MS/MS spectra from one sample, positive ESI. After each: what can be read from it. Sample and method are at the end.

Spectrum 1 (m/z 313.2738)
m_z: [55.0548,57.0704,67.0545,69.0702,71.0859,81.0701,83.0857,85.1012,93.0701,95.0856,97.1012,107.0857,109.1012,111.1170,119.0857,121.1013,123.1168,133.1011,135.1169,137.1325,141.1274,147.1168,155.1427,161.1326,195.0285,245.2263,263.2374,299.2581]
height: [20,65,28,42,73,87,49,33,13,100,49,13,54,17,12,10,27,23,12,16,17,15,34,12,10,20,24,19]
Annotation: Ion formula C19H37O3+; adduct and structure open. Likely class: Glycerolipids. Retention time: 492 s.

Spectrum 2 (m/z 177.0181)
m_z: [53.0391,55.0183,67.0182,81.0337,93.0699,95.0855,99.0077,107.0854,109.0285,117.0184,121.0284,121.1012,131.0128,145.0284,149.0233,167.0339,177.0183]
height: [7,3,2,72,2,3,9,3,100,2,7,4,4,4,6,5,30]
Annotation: Ion formula C9H5O4+; adduct and structure open. Retention time: 504 s.

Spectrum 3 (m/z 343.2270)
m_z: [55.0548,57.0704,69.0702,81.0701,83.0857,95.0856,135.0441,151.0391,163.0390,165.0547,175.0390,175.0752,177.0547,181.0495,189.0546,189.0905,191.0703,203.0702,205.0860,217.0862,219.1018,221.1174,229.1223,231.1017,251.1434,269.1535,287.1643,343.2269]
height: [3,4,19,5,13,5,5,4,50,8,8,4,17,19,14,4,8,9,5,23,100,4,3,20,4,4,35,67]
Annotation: Ion formula C22H31O3+; adduct and structure open. Retention time: 503 s.

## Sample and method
Source given for the study: environmental samples
Mass spectrometer: Q Exactive
Study design: Environmental samples from many habitats (soil, sediment, water, plants, animals) contributed to the Earth Microbiome Project were profiled by untargeted LC-MS/MS. The design is a cross-habitat survey without a single intervention; blanks and QC mixes are included.
Method: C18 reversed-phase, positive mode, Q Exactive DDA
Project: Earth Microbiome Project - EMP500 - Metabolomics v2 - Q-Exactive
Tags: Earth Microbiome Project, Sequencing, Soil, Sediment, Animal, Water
